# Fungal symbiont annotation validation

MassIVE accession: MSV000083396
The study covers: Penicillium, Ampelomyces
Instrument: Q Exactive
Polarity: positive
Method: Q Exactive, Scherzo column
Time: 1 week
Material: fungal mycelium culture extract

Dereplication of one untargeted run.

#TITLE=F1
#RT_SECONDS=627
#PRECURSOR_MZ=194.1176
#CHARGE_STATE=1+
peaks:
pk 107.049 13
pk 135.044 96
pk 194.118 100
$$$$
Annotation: The ion is C11H16NO2+.
Annotated peaks: 107.049: C7H7O+; 135.044: C8H7O2+; 194.118: C11H16NO2+ precursor

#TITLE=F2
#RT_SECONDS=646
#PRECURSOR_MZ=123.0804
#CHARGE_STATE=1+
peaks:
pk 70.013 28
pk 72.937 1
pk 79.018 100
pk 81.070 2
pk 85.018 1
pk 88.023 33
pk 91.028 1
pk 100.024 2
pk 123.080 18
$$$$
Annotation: Likely formula C8H10O ([M+H]+, ion C8H11O+). Class: Benzene and substituted derivatives.
Annotated peaks: 79.018: C5H3O+; 123.080: C8H11O+ precursor
Possible structures for C8H10O [M+H]+ (probability): 0.04 4-Methylbenzyl alcohol, Cc1ccc(CO)cc1; 0.04 Benzyl methyl ether, COCc1ccccc1; 0.04 1-Phenylethanol, CC(O)c1ccccc1; 0.04 2-Methylbenzyl alcohol, Cc1ccccc1CO; 0.04 2-Phenylethanol, OCCc1ccccc1; 0.80 none of these

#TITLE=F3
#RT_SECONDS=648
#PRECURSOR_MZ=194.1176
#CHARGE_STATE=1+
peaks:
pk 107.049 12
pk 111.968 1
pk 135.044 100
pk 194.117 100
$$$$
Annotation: The ion is C11H16NO2+.
Annotated peaks: 107.049: C7H7O+; 135.044: C8H7O2+; 194.117: C11H16NO2+ precursor

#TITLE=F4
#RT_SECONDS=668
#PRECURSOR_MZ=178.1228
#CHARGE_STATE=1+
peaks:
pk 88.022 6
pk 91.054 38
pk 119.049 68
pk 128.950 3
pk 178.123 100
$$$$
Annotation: The ion is C11H16NO+.
Annotated peaks: 91.054: C7H7+; 119.049: C8H7O+; 178.123: C11H16NO+ precursor
Possible structures for C11H16NO [M]+ (probability): 0.15 trimethyl(phenacyl)azanium, C[N+](C)(C)CC(=O)c1ccccc1; 0.05 (2-formylphenyl)methyl-trimethylazanium, C[N+](C)(C)Cc1ccccc1C=O; 0.80 none of these

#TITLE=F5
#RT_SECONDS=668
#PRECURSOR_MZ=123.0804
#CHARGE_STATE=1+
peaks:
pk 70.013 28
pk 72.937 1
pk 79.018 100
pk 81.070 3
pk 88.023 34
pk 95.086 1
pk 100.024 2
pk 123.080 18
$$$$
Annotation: Likely formula C8H10O ([M+H]+, ion C8H11O+). Class: Benzene and substituted derivatives.
Annotated peaks: 79.018: C5H3O+; 123.080: C8H11O+ precursor
Possible structures for C8H10O [M+H]+ (probability): 0.04 4-Methylbenzyl alcohol, Cc1ccc(CO)cc1; 0.04 Benzyl methyl ether, COCc1ccccc1; 0.04 1-Phenylethanol, CC(O)c1ccccc1; 0.04 2-Methylbenzyl alcohol, Cc1ccccc1CO; 0.04 2-Phenylethanol, OCCc1ccccc1; 0.80 none of these

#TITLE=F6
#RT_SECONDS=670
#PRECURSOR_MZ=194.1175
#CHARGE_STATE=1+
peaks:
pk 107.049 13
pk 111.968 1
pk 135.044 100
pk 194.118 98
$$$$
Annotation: The ion is C11H16NO2+.
Annotated peaks: 107.049: C7H7O+; 135.044: C8H7O2+; 194.118: C11H16NO2+ precursor

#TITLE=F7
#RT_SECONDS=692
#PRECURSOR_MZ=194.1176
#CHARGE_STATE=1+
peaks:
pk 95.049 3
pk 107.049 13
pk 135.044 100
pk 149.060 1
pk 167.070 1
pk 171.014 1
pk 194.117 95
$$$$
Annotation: The ion is C11H16NO2+.
Annotated peaks: 107.049: C7H7O+; 135.044: C8H7O2+; 194.117: C11H16NO2+ precursor

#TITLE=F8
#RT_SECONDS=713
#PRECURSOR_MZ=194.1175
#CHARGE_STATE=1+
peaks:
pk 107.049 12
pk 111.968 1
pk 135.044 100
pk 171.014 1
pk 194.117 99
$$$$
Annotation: The ion is C11H16NO2+.
Annotated peaks: 107.049: C7H7O+; 135.044: C8H7O2+; 194.117: C11H16NO2+ precursor

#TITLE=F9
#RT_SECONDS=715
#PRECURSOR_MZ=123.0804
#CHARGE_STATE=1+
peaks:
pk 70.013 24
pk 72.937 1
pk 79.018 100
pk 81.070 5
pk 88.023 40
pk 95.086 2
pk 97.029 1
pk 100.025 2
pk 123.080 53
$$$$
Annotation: Likely formula C8H10O ([M+H]+, ion C8H11O+).
Annotated peaks: 79.018: C5H3O+; 81.070: C6H9+; 123.080: C8H11O+ precursor

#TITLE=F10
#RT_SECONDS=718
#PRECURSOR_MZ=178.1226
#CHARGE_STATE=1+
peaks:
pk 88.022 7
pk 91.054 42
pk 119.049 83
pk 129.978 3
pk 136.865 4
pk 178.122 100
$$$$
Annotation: The ion is C11H16NO+.
Annotated peaks: 91.054: C7H7+; 119.049: C8H7O+; 178.122: C11H16NO+ precursor
Possible structures for C11H16NO [M]+ (probability): 0.15 trimethyl(phenacyl)azanium, C[N+](C)(C)CC(=O)c1ccccc1; 0.05 (2-formylphenyl)methyl-trimethylazanium, C[N+](C)(C)Cc1ccccc1C=O; 0.80 none of these

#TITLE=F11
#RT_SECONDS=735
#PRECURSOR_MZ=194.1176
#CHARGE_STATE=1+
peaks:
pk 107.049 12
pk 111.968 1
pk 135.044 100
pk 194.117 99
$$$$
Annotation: The ion is C11H16NO2+.
Annotated peaks: 107.049: C7H7O+; 135.044: C8H7O2+; 194.117: C11H16NO2+ precursor

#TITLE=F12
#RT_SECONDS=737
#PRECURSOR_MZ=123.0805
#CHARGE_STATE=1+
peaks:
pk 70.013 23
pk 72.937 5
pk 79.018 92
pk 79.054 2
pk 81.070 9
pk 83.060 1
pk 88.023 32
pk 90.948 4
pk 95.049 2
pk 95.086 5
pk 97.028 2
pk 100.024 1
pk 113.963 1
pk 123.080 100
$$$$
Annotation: Likely formula C8H10O ([M+H]+, ion C8H11O+). Class: Benzene and substituted derivatives.
Annotated peaks: 79.018: C5H3O+; 81.070: C6H9+; 95.086: C7H11+; 123.080: C8H11O+ precursor
Possible structures for C8H10O [M+H]+ (probability): 0.04 4-Methylbenzyl alcohol, Cc1ccc(CO)cc1; 0.04 Benzyl methyl ether, COCc1ccccc1; 0.04 1-Phenylethanol, CC(O)c1ccccc1; 0.04 2-Methylbenzyl alcohol, Cc1ccccc1CO; 0.04 2-Phenylethanol, OCCc1ccccc1; 0.80 none of these

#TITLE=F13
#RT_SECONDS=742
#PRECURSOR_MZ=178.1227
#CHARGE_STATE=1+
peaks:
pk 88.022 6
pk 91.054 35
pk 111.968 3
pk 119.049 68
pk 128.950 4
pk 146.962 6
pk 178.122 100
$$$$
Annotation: The ion is C11H16NO+.
Annotated peaks: 91.054: C7H7+; 119.049: C8H7O+; 178.122: C11H16NO+ precursor

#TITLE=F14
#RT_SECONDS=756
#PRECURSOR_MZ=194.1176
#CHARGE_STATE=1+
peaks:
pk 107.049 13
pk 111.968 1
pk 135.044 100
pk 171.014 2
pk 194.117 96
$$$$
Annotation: The ion is C11H16NO2+.
Annotated peaks: 107.049: C7H7O+; 135.044: C8H7O2+; 194.117: C11H16NO2+ precursor

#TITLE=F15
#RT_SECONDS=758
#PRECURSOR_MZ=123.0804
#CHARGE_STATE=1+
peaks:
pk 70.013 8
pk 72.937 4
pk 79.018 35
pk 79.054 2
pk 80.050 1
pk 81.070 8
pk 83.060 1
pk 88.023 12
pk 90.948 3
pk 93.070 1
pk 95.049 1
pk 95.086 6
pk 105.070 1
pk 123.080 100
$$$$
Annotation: Likely formula C8H10O ([M+H]+, ion C8H11O+).
Annotated peaks: 79.018: C5H3O+; 79.054: C6H7+; 81.070: C6H9+; 95.086: C7H11+; 105.070: C8H9+; 123.080: C8H11O+ precursor

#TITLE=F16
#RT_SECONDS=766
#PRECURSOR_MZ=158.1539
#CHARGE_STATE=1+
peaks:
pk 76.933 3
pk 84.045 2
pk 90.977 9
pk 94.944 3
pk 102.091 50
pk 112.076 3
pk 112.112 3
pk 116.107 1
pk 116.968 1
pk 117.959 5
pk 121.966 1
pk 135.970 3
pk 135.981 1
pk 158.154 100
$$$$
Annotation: Likely formula C9H19NO ([M+H]+, ion C9H20NO+).
Annotated peaks: 102.091: C5H12NO+; 112.112: C7H14N+; 158.154: C9H20NO+ precursor

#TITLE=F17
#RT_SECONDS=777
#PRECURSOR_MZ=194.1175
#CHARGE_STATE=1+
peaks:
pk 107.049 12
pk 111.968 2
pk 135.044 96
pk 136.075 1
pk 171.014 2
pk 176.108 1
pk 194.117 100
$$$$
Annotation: The ion is C11H16NO2+.
Annotated peaks: 107.049: C7H7O+; 135.044: C8H7O2+; 194.117: C11H16NO2+ precursor

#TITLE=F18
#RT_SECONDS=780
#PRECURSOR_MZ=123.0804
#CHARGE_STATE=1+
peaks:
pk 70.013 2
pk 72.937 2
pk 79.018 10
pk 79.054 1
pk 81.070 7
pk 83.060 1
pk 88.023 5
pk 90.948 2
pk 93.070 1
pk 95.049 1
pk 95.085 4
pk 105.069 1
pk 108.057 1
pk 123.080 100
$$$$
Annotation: Likely formula C8H10O ([M+H]+, ion C8H11O+).
Annotated peaks: 79.018: C5H3O+; 79.054: C6H7+; 81.070: C6H9+; 93.070: C7H9+; 95.049: C6H7O+; 95.085: C7H11+; 105.069: C8H9+; 123.080: C8H11O+ precursor
Possible structures for C8H10O [M+H]+ (probability): 0.13 4-Ethylphenol, CCc1ccc(O)cc1; 0.05 1-Phenylethanol, CC(O)c1ccccc1; 0.04 2-Methylbenzyl alcohol, Cc1ccccc1CO; 0.03 2,6-Xylenol, Cc1cccc(C)c1O; 0.75 none of these

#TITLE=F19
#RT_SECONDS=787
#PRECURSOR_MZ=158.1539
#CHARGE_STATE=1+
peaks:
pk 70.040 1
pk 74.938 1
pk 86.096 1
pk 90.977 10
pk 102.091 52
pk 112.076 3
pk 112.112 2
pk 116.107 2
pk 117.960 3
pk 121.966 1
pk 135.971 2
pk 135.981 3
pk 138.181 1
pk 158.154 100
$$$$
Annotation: Likely formula C9H19NO ([M+H]+, ion C9H20NO+).
Annotated peaks: 102.091: C5H12NO+; 112.112: C7H14N+; 158.154: C9H20NO+ precursor

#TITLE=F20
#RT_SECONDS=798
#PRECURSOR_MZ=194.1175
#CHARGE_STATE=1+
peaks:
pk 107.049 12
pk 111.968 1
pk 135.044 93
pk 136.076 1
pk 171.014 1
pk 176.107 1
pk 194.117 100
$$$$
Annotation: The ion is C11H16NO2+.
Annotated peaks: 107.049: C7H7O+; 135.044: C8H7O2+; 194.117: C11H16NO2+ precursor

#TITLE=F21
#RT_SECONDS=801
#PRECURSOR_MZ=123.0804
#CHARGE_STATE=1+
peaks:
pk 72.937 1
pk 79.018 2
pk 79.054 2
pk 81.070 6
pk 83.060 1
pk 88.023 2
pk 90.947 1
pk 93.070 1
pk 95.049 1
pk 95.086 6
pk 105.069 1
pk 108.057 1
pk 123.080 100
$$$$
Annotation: Likely formula C8H10O ([M+H]+, ion C8H11O+).
Annotated peaks: 79.018: C5H3O+; 79.054: C6H7+; 81.070: C6H9+; 93.070: C7H9+; 95.049: C6H7O+; 95.086: C7H11+; 105.069: C8H9+; 108.057: C7H8O+•; 123.080: C8H11O+ precursor
Possible structures for C8H10O [M+H]+ (probability): 0.13 4-Ethylphenol, CCc1ccc(O)cc1; 0.05 1-Phenylethanol, CC(O)c1ccccc1; 0.04 2-Methylbenzyl alcohol, Cc1ccccc1CO; 0.03 2,6-Xylenol, Cc1cccc(C)c1O; 0.75 none of these

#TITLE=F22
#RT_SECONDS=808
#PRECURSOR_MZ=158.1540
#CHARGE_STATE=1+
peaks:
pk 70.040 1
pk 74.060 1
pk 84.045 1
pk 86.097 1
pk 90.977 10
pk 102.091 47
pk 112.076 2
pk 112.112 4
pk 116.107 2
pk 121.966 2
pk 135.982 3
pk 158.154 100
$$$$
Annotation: Likely formula C9H19NO ([M+H]+, ion C9H20NO+).
Annotated peaks: 102.091: C5H12NO+; 112.112: C7H14N+; 116.107: C6H14NO+; 158.154: C9H20NO+ precursor
Possible structures for C9H19NO [M+H]+ (probability): 0.04 3-methyl-N-(2-methylpropyl)butanamide, CC(C)CNC(=O)CC(C)C; 0.04 N,N-dibutylformamide, CCCCN(C=O)CCCC; 0.04 N-(2-methylpropyl)pentanamide, CCCCC(=O)NCC(C)C; 0.88 none of these

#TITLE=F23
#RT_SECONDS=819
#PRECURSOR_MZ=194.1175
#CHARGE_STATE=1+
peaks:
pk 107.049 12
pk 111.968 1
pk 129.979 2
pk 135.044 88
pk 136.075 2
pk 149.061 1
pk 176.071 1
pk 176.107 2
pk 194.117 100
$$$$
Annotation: The ion is C11H16NO2+.
Annotated peaks: 107.049: C7H7O+; 135.044: C8H7O2+; 194.117: C11H16NO2+ precursor

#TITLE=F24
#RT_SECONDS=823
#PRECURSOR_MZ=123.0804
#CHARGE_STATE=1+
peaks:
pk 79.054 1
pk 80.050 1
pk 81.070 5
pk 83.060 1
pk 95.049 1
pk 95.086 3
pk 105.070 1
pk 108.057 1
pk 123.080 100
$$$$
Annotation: The ion is C8H11O+.
Annotated peaks: 79.054: C6H7+; 81.070: C6H9+; 95.049: C6H7O+; 95.086: C7H11+; 105.070: C8H9+; 108.057: C7H8O+•; 123.080: C8H11O+ precursor

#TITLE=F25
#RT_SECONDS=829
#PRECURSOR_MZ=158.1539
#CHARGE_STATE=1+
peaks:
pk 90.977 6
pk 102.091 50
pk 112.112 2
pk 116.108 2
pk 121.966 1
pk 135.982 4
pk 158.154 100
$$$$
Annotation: Likely formula C9H19NO ([M+H]+, ion C9H20NO+).
Annotated peaks: 102.091: C5H12NO+; 112.112: C7H14N+; 158.154: C9H20NO+ precursor

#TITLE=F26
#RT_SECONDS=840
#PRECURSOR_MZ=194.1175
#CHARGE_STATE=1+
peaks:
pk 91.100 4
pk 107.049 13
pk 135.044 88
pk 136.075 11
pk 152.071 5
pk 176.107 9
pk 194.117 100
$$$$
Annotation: The ion is C11H16NO2+.
Annotated peaks: 107.049: C7H7O+; 135.044: C8H7O2+; 136.075: C8H10NO+; 152.071: C8H10NO2+; 176.107: C11H14NO+; 194.117: C11H16NO2+ precursor
Possible structures (probability): 0.14 isoproterenol, CC(C)NCC(O)c1ccc(O)c(O)c1 as [M+H-H2O]+; 0.06 2-phenyl-2-(propan-2-ylamino)acetic acid, CC(C)NC(C(=O)O)c1ccccc1 as [M+H]+; 0.05 (4-carboxyphenyl)methyl-trimethylazanium, C[N+](C)(C)Cc1ccc(C(=O)O)cc1 as [M]+; 0.04 2-phenyl-2-(propylamino)acetic acid, CCCNC(C(=O)O)c1ccccc1 as [M+H]+; 0.71 none of these

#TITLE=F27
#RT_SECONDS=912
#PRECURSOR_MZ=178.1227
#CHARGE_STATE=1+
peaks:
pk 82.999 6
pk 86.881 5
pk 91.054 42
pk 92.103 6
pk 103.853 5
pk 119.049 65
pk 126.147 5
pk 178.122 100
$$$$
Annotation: The ion is C11H16NO+.
Annotated peaks: 91.054: C7H7+; 119.049: C8H7O+; 178.122: C11H16NO+ precursor

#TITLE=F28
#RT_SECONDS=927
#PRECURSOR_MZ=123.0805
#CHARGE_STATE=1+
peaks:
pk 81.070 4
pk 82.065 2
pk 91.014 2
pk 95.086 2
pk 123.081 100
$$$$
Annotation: The ion is C8H11O+.
Annotated peaks: 81.070: C6H9+; 95.086: C7H11+; 123.081: C8H11O+ precursor

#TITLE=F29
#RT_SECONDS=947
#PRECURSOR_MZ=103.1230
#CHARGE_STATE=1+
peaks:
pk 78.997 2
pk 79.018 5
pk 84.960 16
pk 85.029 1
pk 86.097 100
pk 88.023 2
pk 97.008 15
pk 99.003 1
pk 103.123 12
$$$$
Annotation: Likely formula C5H14N2 ([M+H]+, ion C5H15N2+). Class: Organonitrogen compounds.
Annotated peaks: 86.097: C5H12N+; 103.123: C5H15N2+ precursor
Possible structures for C5H14N2 [M+H]+ (probability): 0.32 Cadaverine, NCCCCCN; 0.06 Dimethylaminopropylamine, CN(C)CCCN; 0.62 none of these

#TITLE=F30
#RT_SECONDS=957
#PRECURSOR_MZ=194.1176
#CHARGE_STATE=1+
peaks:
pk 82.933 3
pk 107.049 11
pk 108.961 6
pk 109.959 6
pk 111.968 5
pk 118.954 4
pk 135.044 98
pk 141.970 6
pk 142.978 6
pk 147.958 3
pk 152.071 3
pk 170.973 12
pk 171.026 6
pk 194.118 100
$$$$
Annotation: The ion is C11H16NO2+.
Annotated peaks: 107.049: C7H7O+; 135.044: C8H7O2+; 194.118: C11H16NO2+ precursor
Possible structures for C11H16NO2 [M]+ (probability): 0.49 (4-carboxyphenyl)methyl-trimethylazanium, C[N+](C)(C)Cc1ccc(C(=O)O)cc1; 0.51 none of these
